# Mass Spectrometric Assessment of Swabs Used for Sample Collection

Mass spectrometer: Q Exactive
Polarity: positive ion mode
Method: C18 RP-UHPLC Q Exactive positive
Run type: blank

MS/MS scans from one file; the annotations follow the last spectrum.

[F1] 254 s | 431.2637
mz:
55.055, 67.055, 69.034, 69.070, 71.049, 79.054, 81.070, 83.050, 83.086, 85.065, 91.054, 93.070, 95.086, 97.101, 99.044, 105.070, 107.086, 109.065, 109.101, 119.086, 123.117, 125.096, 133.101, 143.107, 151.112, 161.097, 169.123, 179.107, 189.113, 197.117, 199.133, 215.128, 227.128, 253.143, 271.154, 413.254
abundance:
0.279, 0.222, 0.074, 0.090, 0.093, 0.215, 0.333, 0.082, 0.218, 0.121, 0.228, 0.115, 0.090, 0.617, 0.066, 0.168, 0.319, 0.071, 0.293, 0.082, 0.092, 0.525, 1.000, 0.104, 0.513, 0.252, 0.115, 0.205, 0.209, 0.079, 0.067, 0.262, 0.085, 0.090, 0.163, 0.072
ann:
C4H7+, C5H7+, C4H5O+, C5H9+, C4H7O+, C6H7+, C6H9+, C5H7O+, C6H11+, C5H9O+, C7H7+, C7H9+, C7H11+, C7H13+, C5H7O2+, C8H9+, C8H11+, C7H9O+, C8H13+, C9H11+, C9H15+, -, C10H13+, C8H15O2+, C10H15O+, C11H13O+, C10H17O2+, C11H15O2+, C9H17O4+, C11H17O3+, C11H19O3+, C11H19O4+, C12H19O4+, C14H21O4+, C14H23O5+, C22H37O7+
[F2] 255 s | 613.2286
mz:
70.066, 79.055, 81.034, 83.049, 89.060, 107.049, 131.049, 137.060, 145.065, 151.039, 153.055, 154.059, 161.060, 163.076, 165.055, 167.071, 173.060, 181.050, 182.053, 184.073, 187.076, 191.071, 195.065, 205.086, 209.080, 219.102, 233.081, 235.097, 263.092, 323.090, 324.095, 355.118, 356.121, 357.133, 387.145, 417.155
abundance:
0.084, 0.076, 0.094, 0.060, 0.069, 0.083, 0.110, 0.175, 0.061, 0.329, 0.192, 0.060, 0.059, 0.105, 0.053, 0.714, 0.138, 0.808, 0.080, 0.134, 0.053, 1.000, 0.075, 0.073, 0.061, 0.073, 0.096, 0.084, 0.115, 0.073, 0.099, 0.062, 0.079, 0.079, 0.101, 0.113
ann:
-, -, C5H5O+, -, -, C7H7O+, C9H7O+, C8H9O2+, C10H9O+, C8H7O3+, C8H9O3+, -, C10H9O2+, C10H11O2+, C9H9O3+, C9H11O3+, C11H9O2+, C9H9O4+, -, -, C12H11O2+, C11H11O3+, C10H11O4+, C12H13O3+, -, C13H15O3+, C13H13O4+, C13H15O4+, C14H15O5+, -, -, C20H19O6+, -, C20H21O6+, C21H23O7+, C22H25O8+
[F3] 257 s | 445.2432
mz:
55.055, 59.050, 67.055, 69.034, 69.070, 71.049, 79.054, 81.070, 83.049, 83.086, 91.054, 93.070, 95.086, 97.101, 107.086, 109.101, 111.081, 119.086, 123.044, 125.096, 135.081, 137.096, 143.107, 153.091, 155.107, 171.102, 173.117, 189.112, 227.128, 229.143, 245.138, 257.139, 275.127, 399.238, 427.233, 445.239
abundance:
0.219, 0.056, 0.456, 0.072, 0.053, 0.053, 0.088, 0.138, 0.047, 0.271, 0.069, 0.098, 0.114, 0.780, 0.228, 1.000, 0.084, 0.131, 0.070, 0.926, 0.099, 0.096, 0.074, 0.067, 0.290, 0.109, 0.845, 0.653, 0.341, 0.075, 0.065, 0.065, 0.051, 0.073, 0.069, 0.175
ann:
C4H7+, C3H7O+, C5H7+, C4H5O+, C5H9+, C4H7O+, C6H7+, C6H9+, C5H7O+, C6H11+, C7H7+, C7H9+, C7H11+, C7H13+, C8H11+, C8H13+, C7H11O+, C9H11+, C7H7O2+, -, C9H11O+, C9H13O+, C8H15O2+, C9H13O2+, C9H15O2+, C9H15O3+, C9H17O3+, C9H17O4+, C12H19O4+, C12H21O4+, C12H21O5+, C13H21O5+, -, C21H35O7+, C22H35O8+, C22H37O9+ precursor
[F4] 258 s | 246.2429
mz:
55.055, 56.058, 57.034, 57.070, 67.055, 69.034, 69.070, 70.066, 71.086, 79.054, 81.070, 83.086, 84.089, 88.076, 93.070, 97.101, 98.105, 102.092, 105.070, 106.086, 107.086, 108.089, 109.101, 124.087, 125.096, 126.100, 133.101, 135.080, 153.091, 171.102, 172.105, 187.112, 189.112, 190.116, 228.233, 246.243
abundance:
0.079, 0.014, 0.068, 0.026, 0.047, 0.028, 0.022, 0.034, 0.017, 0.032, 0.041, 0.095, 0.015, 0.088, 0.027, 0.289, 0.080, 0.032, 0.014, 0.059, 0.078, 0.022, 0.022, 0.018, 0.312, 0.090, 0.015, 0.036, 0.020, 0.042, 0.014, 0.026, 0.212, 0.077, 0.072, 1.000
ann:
C4H7+, -, C3H5O+, C4H9+, C5H7+, C4H5O+, C5H9+, -, C5H11+, C6H7+, C6H9+, C6H11+, -, -, C7H9+, C7H13+, -, -, -, -, C8H11+, -, C8H13+, -, -, -, -, -, -, -, -, -, -, -, C14H30NO+, C14H32NO2+ precursor
[F5] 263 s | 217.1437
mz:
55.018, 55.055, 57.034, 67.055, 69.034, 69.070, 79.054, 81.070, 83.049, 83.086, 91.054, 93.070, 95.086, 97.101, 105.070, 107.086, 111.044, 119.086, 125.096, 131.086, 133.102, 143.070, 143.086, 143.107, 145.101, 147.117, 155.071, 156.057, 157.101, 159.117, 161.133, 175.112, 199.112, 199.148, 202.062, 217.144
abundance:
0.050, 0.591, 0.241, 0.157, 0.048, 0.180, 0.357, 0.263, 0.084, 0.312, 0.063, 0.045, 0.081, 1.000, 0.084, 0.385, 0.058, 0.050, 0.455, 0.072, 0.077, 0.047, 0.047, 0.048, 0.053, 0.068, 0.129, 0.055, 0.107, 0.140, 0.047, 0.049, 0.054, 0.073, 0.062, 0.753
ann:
C3H3O+, C4H7+, C3H5O+, C5H7+, C4H5O+, C5H9+, C6H7+, C6H9+, C5H7O+, C6H11+, C7H7+, C7H9+, C7H11+, C7H13+, C8H9+, C8H11+, C6H7O2+, C9H11+, -, C10H11+, C10H13+, C7H11O3+, -, C8H15O2+, C11H13+, -, C8H11O3+, -, -, -, -, -, -, -, -, C11H21O4+ precursor
[F6] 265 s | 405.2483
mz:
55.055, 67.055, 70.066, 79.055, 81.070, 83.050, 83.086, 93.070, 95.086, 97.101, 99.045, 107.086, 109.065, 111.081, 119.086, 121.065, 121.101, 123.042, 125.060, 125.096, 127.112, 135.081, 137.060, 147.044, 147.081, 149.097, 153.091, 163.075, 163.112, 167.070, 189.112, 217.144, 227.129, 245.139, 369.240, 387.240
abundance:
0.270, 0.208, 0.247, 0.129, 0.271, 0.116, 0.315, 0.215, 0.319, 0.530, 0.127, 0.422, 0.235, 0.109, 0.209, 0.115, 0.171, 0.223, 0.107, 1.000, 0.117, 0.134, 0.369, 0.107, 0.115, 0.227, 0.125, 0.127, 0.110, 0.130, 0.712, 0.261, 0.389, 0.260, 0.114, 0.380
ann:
C4H7+, C5H7+, -, C6H7+, C6H9+, C5H7O+, C6H11+, C7H9+, C7H11+, C7H13+, C5H7O2+, C8H11+, C7H9O+, C7H11O+, C9H11+, C8H9O+, -, -, C7H9O2+, -, C8H15O+, C9H11O+, C8H9O2+, C9H7O2+, C10H11O+, C10H13O+, C9H13O2+, C10H11O2+, C11H15O+, C9H11O3+, C9H17O4+, C11H21O4+, C12H19O4+, C12H21O5+, -, C20H35O7+
[F7] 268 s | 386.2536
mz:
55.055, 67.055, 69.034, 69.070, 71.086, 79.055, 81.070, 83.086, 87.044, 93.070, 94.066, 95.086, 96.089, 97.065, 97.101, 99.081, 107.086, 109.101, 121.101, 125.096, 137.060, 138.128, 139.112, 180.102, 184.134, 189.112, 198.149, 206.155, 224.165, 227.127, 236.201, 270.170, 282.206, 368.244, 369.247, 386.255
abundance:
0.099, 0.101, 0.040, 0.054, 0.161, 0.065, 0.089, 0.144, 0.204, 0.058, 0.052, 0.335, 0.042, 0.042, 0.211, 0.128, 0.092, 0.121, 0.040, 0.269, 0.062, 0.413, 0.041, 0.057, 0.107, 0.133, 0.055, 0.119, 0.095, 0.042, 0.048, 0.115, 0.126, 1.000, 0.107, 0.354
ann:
C4H7+, C5H7+, -, C5H9+, C5H11+, C6H7+, C6H9+, C6H11+, C4H7O2+, C7H9+, C6H8N+, C7H11+, -, C6H9O+, C7H13+, C6H11O+, C8H11+, C8H13+, -, -, C8H9O2+, C9H16N+, C9H15O+, C10H14NO2+, C10H18NO2+, C9H17O4+, C11H20NO2+, C13H20NO+, C13H22NO2+, C12H19O4+, C15H26NO+, C14H24NO4+, C16H28NO3+, C20H34NO5+, -, C20H36NO6+ precursor
[F8] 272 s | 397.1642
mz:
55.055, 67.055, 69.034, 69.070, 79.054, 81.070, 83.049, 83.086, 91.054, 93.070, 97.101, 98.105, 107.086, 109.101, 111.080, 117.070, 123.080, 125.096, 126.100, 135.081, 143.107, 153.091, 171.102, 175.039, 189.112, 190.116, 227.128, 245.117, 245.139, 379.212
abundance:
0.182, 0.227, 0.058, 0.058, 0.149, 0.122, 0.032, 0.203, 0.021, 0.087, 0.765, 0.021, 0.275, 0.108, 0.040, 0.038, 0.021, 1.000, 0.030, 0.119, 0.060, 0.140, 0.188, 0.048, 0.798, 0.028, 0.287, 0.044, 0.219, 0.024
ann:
C4H7+, C5H7+, C4H5O+, C5H9+, C6H7+, C6H9+, -, C6H11+, -, C7H9+, C7H13+, -, C8H11+, C8H13+, -, -, -, -, -, C9H11O+, C8H15O2+, C9H13O2+, C9H15O3+, C10H7O3+, C9H17O4+, -, C12H19O4+, C15H17O3+, -, -
[F9] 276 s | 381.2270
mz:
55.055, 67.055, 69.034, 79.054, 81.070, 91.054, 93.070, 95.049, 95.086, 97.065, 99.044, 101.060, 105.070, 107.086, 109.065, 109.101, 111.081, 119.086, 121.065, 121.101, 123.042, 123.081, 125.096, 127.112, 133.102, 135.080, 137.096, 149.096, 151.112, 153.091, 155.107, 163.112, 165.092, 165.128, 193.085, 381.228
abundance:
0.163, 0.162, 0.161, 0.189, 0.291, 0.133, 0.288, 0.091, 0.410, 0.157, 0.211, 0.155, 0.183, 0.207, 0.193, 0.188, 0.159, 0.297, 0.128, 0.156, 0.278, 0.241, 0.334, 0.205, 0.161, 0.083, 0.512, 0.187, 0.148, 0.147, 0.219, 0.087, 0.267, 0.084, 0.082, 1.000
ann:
C4H7+, C5H7+, C4H5O+, C6H7+, C6H9+, C7H7+, C7H9+, C6H7O+, C7H11+, C6H9O+, C5H7O2+, C5H9O2+, C8H9+, C8H11+, C7H9O+, C8H13+, C7H11O+, C9H11+, C8H9O+, -, -, C8H11O+, -, C8H15O+, C10H13+, C9H11O+, C9H13O+, C10H13O+, C10H15O+, C9H13O2+, C9H15O2+, C11H15O+, C10H13O2+, C11H17O+, C11H13O3+, C21H33O6+ precursor
[F10] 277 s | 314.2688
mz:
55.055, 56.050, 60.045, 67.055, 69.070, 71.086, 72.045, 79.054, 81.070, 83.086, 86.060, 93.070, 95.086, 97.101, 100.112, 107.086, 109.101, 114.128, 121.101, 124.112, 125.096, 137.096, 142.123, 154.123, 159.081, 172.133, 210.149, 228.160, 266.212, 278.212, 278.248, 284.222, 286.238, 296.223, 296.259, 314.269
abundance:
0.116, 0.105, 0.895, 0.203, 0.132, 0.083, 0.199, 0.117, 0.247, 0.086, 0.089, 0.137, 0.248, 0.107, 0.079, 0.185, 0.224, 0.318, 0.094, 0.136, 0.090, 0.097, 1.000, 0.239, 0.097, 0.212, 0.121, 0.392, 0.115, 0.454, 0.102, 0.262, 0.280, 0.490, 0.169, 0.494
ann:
C4H7+, C3H6N+, C2H6NO+, C5H7+, C5H9+, C5H11+, C3H6NO+, C6H7+, C6H9+, C6H11+, C4H8NO+, C7H9+, C7H11+, C7H13+, C6H14N+, C8H11+, C8H13+, C7H16N+, -, C8H14N+, -, C9H13O+, C8H16NO+, C9H16NO+, -, C9H18NO2+, -, C12H22NO3+, C16H28NO2+, -, C18H32NO+, C16H30NO3+, C16H32NO3+, -, C18H34NO2+, C18H36NO3+ precursor
[F11] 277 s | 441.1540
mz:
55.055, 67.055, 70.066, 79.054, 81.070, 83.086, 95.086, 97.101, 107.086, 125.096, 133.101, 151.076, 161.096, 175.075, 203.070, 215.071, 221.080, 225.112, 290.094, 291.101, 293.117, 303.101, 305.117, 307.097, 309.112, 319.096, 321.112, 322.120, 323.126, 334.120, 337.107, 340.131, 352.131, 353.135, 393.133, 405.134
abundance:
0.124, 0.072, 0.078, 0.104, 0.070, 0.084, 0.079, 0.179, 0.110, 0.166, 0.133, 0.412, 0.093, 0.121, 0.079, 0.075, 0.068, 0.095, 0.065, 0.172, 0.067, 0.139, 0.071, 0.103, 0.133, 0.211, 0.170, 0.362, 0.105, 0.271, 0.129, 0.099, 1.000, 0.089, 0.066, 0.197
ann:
C4H7+, C5H7+, -, C6H7+, C6H9+, C6H11+, C7H11+, C7H13+, C8H11+, -, C10H13+, C9H11O2+, C11H13O+, C11H11O2+, C12H11O3+, C13H11O3+, C12H13O4+, C12H17O4+, -, C19H15O3+, C19H17O3+, C20H15O3+, C20H17O3+, C19H15O4+, C19H17O4+, C20H15O4+, C20H17O4+, C20H18O4+•, -, C21H18O4+•, C20H17O5+, -, C21H20O5+•, -, C23H21O6+, C24H21O6+
[F12] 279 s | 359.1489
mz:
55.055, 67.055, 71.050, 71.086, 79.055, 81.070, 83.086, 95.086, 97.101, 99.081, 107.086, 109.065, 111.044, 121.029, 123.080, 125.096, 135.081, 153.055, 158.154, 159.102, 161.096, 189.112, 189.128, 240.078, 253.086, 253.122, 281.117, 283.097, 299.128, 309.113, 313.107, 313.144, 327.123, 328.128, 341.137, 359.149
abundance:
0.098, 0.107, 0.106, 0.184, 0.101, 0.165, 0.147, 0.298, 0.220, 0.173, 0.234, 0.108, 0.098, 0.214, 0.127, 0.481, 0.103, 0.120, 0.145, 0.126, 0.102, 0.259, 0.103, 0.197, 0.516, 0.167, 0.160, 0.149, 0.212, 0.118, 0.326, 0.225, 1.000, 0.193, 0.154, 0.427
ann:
C4H7+, C5H7+, C4H7O+, C5H11+, C6H7+, C6H9+, C6H11+, C7H11+, C7H13+, C6H11O+, C8H11+, C7H9O+, C6H7O2+, C7H5O2+, C8H11O+, -, C9H11O+, C8H9O3+, -, C8H15O3+, C11H13O+, C9H17O4+, C13H17O+, C15H12O3+•, C16H13O3+, C17H17O2+, C18H17O3+, C17H15O4+, C18H19O4+, C19H17O4+, C18H17O5+, C19H21O4+, C19H19O5+, -, -, C20H23O6+ precursor
[F13] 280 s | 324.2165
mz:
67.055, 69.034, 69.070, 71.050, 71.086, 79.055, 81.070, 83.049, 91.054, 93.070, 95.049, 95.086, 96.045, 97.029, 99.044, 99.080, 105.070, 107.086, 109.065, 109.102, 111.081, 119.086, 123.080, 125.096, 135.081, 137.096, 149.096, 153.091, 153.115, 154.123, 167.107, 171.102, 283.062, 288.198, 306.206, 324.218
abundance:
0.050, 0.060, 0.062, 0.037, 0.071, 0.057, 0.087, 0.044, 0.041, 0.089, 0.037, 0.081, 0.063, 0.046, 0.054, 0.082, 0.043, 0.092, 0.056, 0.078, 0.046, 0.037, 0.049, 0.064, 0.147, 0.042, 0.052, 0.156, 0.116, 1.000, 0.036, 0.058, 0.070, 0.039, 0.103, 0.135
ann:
C5H7+, C4H5O+, C5H9+, -, C5H11+, C6H7+, C6H9+, C5H7O+, C7H7+, C7H9+, -, C7H11+, C5H6NO+, C5H5O2+, C5H7O2+, C6H11O+, C8H9+, C8H11+, C7H9O+, C8H13+, C7H11O+, -, C8H11O+, -, C9H11O+, C9H13O+, C10H13O+, C9H13O2+, -, C9H16NO+, -, C9H15O3+, -, -, C18H28NO3+, C18H30NO4+ precursor
[F14] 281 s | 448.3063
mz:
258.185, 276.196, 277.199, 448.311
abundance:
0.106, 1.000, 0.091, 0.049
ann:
C17H24NO+, C17H26NO2+, -, C26H42NO5+ precursor
[F15] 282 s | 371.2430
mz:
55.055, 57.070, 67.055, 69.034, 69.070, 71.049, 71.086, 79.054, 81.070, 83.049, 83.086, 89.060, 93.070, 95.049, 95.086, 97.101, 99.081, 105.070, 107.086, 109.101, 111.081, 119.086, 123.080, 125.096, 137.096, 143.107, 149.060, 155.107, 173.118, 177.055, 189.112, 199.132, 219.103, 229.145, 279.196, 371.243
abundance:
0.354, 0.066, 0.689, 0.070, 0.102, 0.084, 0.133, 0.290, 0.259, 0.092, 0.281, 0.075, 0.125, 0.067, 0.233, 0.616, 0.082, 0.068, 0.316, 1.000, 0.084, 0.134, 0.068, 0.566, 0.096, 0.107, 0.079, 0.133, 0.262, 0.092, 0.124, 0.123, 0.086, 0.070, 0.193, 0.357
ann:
C4H7+, C4H9+, C5H7+, C4H5O+, C5H9+, C4H7O+, C5H11+, C6H7+, C6H9+, C5H7O+, C6H11+, C4H9O2+, C7H9+, C6H7O+, C7H11+, C7H13+, C6H11O+, C8H9+, C8H11+, C8H13+, C7H11O+, C9H11+, C8H11O+, -, C9H13O+, C8H15O2+, C9H9O2+, C9H15O2+, C9H17O3+, C10H9O3+, C9H17O4+, C11H19O3+, -, C12H21O4+, C17H27O3+, C20H35O6+ precursor
[F16] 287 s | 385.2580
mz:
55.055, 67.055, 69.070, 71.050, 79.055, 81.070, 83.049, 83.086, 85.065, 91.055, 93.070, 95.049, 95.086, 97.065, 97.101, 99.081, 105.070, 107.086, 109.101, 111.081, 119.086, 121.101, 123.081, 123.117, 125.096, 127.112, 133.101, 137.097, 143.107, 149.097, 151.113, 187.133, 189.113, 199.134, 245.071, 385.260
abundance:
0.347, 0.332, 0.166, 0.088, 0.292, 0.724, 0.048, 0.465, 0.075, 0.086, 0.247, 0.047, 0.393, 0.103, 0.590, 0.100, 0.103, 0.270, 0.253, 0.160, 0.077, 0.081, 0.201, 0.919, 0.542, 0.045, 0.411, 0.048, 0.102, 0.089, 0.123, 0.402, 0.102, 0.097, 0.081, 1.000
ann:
C4H7+, C5H7+, C5H9+, C4H7O+, C6H7+, C6H9+, C5H7O+, C6H11+, C5H9O+, C7H7+, C7H9+, C6H7O+, C7H11+, C6H9O+, C7H13+, C6H11O+, C8H9+, C8H11+, C8H13+, C7H11O+, C9H11+, -, C8H11O+, C9H15+, -, C8H15O+, C10H13+, C9H13O+, C8H15O2+, C10H13O+, C10H15O+, C10H19O3+, C9H17O4+, C11H19O3+, -, C21H37O6+ precursor
[F17] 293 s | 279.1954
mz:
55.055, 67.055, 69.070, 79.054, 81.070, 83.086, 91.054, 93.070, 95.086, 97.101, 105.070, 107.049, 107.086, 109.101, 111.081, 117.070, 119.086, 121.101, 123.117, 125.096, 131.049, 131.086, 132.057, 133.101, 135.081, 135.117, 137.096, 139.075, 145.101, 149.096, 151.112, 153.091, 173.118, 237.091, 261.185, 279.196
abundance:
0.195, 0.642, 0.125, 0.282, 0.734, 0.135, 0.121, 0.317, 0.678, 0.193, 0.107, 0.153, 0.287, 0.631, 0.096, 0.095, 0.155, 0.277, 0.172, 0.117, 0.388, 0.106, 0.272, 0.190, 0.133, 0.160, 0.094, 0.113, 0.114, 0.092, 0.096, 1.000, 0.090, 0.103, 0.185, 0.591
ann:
C4H7+, C5H7+, C5H9+, C6H7+, C6H9+, C6H11+, C7H7+, C7H9+, C7H11+, C7H13+, C8H9+, C7H7O+, C8H11+, C8H13+, C7H11O+, -, C9H11+, -, C9H15+, -, C9H7O+, C10H11+, -, C10H13+, C9H11O+, C10H15+, C9H13O+, C8H11O2+, C11H13+, C10H13O+, C10H15O+, C9H13O2+, -, -, C17H25O2+, C17H27O3+ precursor
[F18] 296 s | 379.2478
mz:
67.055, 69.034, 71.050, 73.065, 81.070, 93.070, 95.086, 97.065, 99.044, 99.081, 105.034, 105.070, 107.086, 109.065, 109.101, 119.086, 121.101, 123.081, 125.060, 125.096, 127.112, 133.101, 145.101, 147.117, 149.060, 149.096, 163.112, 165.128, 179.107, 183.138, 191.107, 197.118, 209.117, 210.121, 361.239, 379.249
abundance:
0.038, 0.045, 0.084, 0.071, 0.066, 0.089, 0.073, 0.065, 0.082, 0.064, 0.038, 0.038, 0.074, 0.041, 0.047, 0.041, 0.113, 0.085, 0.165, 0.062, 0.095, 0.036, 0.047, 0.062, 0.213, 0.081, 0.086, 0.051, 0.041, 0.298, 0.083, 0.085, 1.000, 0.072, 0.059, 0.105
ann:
-, C4H5O+, C4H7O+, C4H9O+, C6H9+, C7H9+, C7H11+, C6H9O+, C5H7O2+, C6H11O+, -, -, C8H11+, C7H9O+, C8H13+, C9H11+, -, C8H11O+, C7H9O2+, -, C8H15O+, -, C11H13+, C11H15+, C9H9O2+, C10H13O+, C11H15O+, C11H17O+, C11H15O2+, C11H19O2+, C12H15O2+, C11H17O3+, C12H17O3+, -, C22H33O4+, C22H35O5+ precursor

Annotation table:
F1 (431.2637): C22H39O8+; most likely C22H38O8 as [M+H]+. No structure assigned.
F2 (613.2286): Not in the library, but it fragments like HDPP-syringaresinol (COc1cc(C(=O)C(CO)Oc2c(OC)cc(C3OCC4C(c5cc(OC)c(O)c(OC)c5)OCC34)cc2OC)cc(OC)c1O) offset by -30.0106 = -CH2O. Ion C32H37O12+, neutral C32H36O12. The link is tentative.
F3 (445.2432): Tentative composition C22H37O9+.
F4 (246.2429): Composition C14H32NO2+; not identified further.
F5 (217.1437): Composition C11H21O4+; not identified further.
F6 (405.2483): Formula C20H36O8 ([M+H]+), rings plus double bonds: 3. No structure assigned.
F7 (386.2536): C20H36NO6+; most likely C20H35NO6 as [M+H]+. No structure assigned.
F8 (397.1642): The ion is best explained as C23H25O6+.
F9 (381.2270): Tentative composition C21H33O6+.
F10 (314.2688): Composition C18H36NO3+; not identified further.
F11 (441.1540): Tentative composition C24H25O8+.
F12 (359.1489): C20H23O6+; most likely C20H22O6 as [M+H]+. No structure assigned.
Candidates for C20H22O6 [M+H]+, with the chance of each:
- COc1cc(-c2cc3cc(CCCO)cc(OC)c3o2)cc(OC)c1O (22%)
- not listed (78%)
F13 (324.2165): Composition C18H30NO4+; not identified further.
F14 (448.3063): Composition C26H42NO5+; not identified further.
F15 (371.2430): C20H35O6+; most likely C20H34O6 as [M+H]+. No structure assigned.
F16 (385.2580): Tentative composition C21H37O6+.
F17 (279.1954): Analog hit: FA 18:4 | [M+H]+ | delta +1.9793 | +O -CH2. So [M+H]+ of C17H26O3. The scaffold is a hypothesis.
F18 (379.2478): Composition C22H35O5+; not identified further.
